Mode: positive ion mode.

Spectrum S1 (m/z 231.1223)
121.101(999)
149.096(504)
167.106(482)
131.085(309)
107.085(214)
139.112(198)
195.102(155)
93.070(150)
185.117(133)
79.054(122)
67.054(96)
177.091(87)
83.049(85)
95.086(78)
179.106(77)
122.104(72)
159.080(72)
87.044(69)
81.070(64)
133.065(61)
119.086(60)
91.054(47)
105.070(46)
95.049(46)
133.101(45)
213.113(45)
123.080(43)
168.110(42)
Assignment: C11H19O5+; most likely C11H18O5 as [M+H]+. No structure assigned. Retention time: 504 s.
Assigned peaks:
m/z 67.054 C5H7+
m/z 79.054 C6H7+
m/z 81.070 C6H9+
m/z 83.049 C5H7O+
m/z 87.044 C4H7O2+
m/z 91.054 C7H7+
m/z 93.070 C7H9+
m/z 95.049 C6H7O+
m/z 95.086 C7H11+
m/z 105.070 C8H9+
m/z 107.085 C8H11+
m/z 119.086 C9H11+
m/z 121.101 C9H13+
m/z 123.080 C8H11O+
m/z 131.085 C10H11+
m/z 133.065 C9H9O+
m/z 133.101 C10H13+
m/z 139.112 C9H15O+
m/z 149.096 C10H13O+
m/z 159.080 C11H11O+
m/z 167.106 C10H15O2+
m/z 177.091 C11H13O2+
m/z 185.117 C10H17O3+
m/z 195.102 C11H15O3+

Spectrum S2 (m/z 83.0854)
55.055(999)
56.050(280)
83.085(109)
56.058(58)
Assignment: The ion is C6H11+. May be an in-source fragment. Retention time: 506 s.
Assigned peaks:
m/z 55.055 C4H7+
m/z 83.085 precursor

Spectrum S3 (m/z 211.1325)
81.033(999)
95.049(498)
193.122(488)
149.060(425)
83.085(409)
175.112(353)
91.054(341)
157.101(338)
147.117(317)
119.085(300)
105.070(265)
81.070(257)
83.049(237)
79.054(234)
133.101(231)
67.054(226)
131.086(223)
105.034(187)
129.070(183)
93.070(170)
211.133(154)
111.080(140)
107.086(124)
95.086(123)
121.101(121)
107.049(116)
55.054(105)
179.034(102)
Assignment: The ion is C12H19O3+. Retention time: 508 s.
Assigned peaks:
m/z 55.054 C4H7+
m/z 67.054 C5H7+
m/z 79.054 C6H7+
m/z 81.033 C5H5O+
m/z 81.070 C6H9+
m/z 83.049 C5H7O+
m/z 83.085 C6H11+
m/z 91.054 C7H7+
m/z 93.070 C7H9+
m/z 95.049 C6H7O+
m/z 95.086 C7H11+
m/z 105.034 C7H5O+
m/z 105.070 C8H9+
m/z 107.049 C7H7O+
m/z 107.086 C8H11+
m/z 111.080 C7H11O+
m/z 119.085 C9H11+
m/z 121.101 C9H13+
m/z 129.070 C10H9+
m/z 131.086 C10H11+
m/z 133.101 C10H13+
m/z 147.117 C11H15+
m/z 149.060 C9H9O2+
m/z 157.101 C12H13+
m/z 175.112 C12H15O+
m/z 193.122 C12H17O2+
m/z 211.133 precursor

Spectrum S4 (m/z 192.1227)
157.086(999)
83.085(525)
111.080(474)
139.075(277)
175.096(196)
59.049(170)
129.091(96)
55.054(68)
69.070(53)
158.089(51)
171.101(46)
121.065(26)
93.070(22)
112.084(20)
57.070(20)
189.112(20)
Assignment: C8H18NO4+; most likely C8H14O4 as [M+NH4]+. No structure assigned. Retention time: 508 s.
Assigned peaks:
m/z 55.054 C4H7+
m/z 59.049 C3H7O+
m/z 69.070 C5H9+
m/z 83.085 C6H11+
m/z 111.080 C7H11O+
m/z 129.091 C7H13O2+
m/z 139.075 C8H11O2+
m/z 157.086 C8H13O3+
m/z 175.096 C8H15O4+

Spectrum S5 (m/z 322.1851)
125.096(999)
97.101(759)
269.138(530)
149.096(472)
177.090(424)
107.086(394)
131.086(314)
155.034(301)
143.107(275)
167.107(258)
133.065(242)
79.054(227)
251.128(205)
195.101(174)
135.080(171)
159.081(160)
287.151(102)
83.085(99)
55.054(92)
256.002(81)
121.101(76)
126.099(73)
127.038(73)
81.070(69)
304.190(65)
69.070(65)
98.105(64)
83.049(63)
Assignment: C14H28NO7+; most likely C14H24O7 as [M+NH4]+. No structure assigned. Retention time: 509 s.
Assigned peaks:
m/z 55.054 C4H7+
m/z 69.070 C5H9+
m/z 79.054 C6H7+
m/z 81.070 C6H9+
m/z 83.049 C5H7O+
m/z 83.085 C6H11+
m/z 97.101 C7H13+
m/z 107.086 C8H11+
m/z 121.101 C9H13+
m/z 125.096 C8H13O+
m/z 127.038 C6H7O3+
m/z 131.086 C10H11+
m/z 133.065 C9H9O+
m/z 135.080 C9H11O+
m/z 143.107 C8H15O2+
m/z 149.096 C10H13O+
m/z 155.034 C7H7O4+
m/z 159.081 C11H11O+
m/z 167.107 C10H15O2+
m/z 177.090 C11H13O2+
m/z 195.101 C11H15O3+
m/z 251.128 C14H19O4+
m/z 269.138 C14H21O5+

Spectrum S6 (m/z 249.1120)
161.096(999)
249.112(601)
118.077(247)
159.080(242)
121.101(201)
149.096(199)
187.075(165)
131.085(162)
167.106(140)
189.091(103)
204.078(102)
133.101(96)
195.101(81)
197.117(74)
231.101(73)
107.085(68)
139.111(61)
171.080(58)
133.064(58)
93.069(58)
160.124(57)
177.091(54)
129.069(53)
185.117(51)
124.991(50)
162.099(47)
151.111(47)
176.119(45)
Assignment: The ion is C14H17O4+. Retention time: 509 s.
Assigned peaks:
m/z 93.069 C7H9+
m/z 107.085 C8H11+
m/z 118.077 C9H10+•
m/z 121.101 C9H13+
m/z 129.069 C10H9+
m/z 131.085 C10H11+
m/z 133.064 C9H9O+
m/z 133.101 C10H13+
m/z 149.096 C10H13O+
m/z 151.111 C10H15O+
m/z 159.080 C11H11O+
m/z 161.096 C11H13O+
m/z 167.106 C10H15O2+
m/z 171.080 C12H11O+
m/z 177.091 C11H13O2+
m/z 187.075 C12H11O2+
m/z 189.091 C12H13O2+
m/z 195.101 C11H15O3+
m/z 204.078 C12H12O3+•
m/z 231.101 C14H15O3+
m/z 249.112 precursor

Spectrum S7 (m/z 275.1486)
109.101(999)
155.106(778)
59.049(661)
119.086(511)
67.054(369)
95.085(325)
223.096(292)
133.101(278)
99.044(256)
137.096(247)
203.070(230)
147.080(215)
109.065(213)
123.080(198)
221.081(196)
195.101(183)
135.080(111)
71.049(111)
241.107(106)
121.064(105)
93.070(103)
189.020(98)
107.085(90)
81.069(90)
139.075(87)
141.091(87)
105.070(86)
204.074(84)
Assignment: C13H23O6+; most likely C13H22O6 as [M+H]+. No structure assigned. Retention time: 511 s.
Assigned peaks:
m/z 59.049 C3H7O+
m/z 67.054 C5H7+
m/z 71.049 C4H7O+
m/z 81.069 C6H9+
m/z 93.070 C7H9+
m/z 95.085 C7H11+
m/z 99.044 C5H7O2+
m/z 105.070 C8H9+
m/z 107.085 C8H11+
m/z 109.065 C7H9O+
m/z 109.101 C8H13+
m/z 119.086 C9H11+
m/z 121.064 C8H9O+
m/z 123.080 C8H11O+
m/z 133.101 C10H13+
m/z 135.080 C9H11O+
m/z 137.096 C9H13O+
m/z 139.075 C8H11O2+
m/z 141.091 C8H13O2+
m/z 147.080 C10H11O+
m/z 155.106 C9H15O2+
m/z 195.101 C11H15O3+
m/z 223.096 C12H15O4+
m/z 241.107 C12H17O5+

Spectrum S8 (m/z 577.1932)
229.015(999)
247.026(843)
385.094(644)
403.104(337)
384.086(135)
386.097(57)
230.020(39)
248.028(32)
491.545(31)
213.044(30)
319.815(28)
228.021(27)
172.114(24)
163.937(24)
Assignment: No confident match or formula. Retention time: 511 s.

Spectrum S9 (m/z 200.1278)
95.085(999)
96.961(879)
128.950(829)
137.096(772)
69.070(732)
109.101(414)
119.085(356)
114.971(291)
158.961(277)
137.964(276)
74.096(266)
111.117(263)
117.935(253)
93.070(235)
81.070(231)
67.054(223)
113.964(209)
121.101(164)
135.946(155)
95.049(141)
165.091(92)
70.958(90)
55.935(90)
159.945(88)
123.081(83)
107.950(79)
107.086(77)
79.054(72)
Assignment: The ion is C10H18NO3+. Retention time: 512 s.
Assigned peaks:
m/z 67.054 C5H7+
m/z 69.070 C5H9+
m/z 79.054 C6H7+
m/z 81.070 C6H9+
m/z 93.070 C7H9+
m/z 95.049 C6H7O+
m/z 95.085 C7H11+
m/z 107.086 C8H11+
m/z 109.101 C8H13+
m/z 111.117 C8H15+
m/z 119.085 C9H11+
m/z 121.101 C9H13+
m/z 123.081 C8H11O+
m/z 137.096 C9H13O+
m/z 165.091 C10H13O2+

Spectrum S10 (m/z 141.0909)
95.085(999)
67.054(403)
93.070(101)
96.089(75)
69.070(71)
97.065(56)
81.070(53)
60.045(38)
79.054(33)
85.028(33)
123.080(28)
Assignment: The ion is C8H13O2+. Retention time: 513 s.
Assigned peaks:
m/z 67.054 C5H7+
m/z 69.070 C5H9+
m/z 81.070 C6H9+
m/z 93.070 C7H9+
m/z 95.085 C7H11+
m/z 97.065 C6H9O+
Possible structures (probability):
0.09 5-Oxooctanoic acid, CCCC(=O)CCCC(=O)O as [M+H-H2O]+
0.04 4-methyl-5-propyl-3H-furan-2-one, CCCC1=C(C)CC(=O)O1 as [M+H]+
0.04 2,2,4,4-Tetramethylcyclobutanedione, CC1(C)C(=O)C(C)(C)C1=O as [M+H]+
0.83 not listed

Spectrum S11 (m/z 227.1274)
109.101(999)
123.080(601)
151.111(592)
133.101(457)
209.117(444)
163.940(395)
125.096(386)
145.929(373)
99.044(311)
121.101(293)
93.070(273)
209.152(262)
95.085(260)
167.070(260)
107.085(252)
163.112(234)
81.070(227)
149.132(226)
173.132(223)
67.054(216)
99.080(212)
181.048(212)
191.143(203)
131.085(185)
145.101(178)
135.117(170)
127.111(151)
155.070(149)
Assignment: The ion is C12H19O4+. Retention time: 514 s.
Assigned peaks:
m/z 67.054 C5H7+
m/z 81.070 C6H9+
m/z 93.070 C7H9+
m/z 95.085 C7H11+
m/z 99.044 C5H7O2+
m/z 99.080 C6H11O+
m/z 107.085 C8H11+
m/z 109.101 C8H13+
m/z 121.101 C9H13+
m/z 123.080 C8H11O+
m/z 125.096 C8H13O+
m/z 127.111 C8H15O+
m/z 131.085 C10H11+
m/z 133.101 C10H13+
m/z 135.117 C10H15+
m/z 145.101 C11H13+
m/z 149.132 C11H17+
m/z 151.111 C10H15O+
m/z 155.070 C8H11O3+
m/z 163.112 C11H15O+
m/z 167.070 C9H11O3+
m/z 209.117 C12H17O3+

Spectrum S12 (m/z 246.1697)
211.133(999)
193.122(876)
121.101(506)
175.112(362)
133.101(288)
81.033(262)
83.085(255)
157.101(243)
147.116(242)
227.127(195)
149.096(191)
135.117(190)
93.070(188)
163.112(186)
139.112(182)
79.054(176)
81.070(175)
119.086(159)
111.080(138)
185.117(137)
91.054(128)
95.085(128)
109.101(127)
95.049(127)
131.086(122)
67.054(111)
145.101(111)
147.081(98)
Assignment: C12H24NO4+; most likely C12H20O4 as [M+NH4]+. No structure assigned. Retention time: 515 s.
Assigned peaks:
m/z 67.054 C5H7+
m/z 79.054 C6H7+
m/z 81.033 C5H5O+
m/z 81.070 C6H9+
m/z 83.085 C6H11+
m/z 91.054 C7H7+
m/z 93.070 C7H9+
m/z 95.049 C6H7O+
m/z 95.085 C7H11+
m/z 109.101 C8H13+
m/z 111.080 C7H11O+
m/z 119.086 C9H11+
m/z 121.101 C9H13+
m/z 131.086 C10H11+
m/z 133.101 C10H13+
m/z 135.117 C10H15+
m/z 139.112 C9H15O+
m/z 145.101 C11H13+
m/z 147.081 C10H11O+
m/z 147.116 C11H15+
m/z 149.096 C10H13O+
m/z 157.101 C12H13+
m/z 163.112 C11H15O+
m/z 175.112 C12H15O+
m/z 185.117 C10H17O3+
m/z 193.122 C12H17O2+
m/z 211.133 C12H19O3+

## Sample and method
Listed for the study as a whole: Bacteria, Fungi
Acquired on: Q Exactive Plus
Material: wood shavings extract
Extract: 50% methanol soak
Method: reverse phase LC-MS/MS, Q Exactive Plus
Project: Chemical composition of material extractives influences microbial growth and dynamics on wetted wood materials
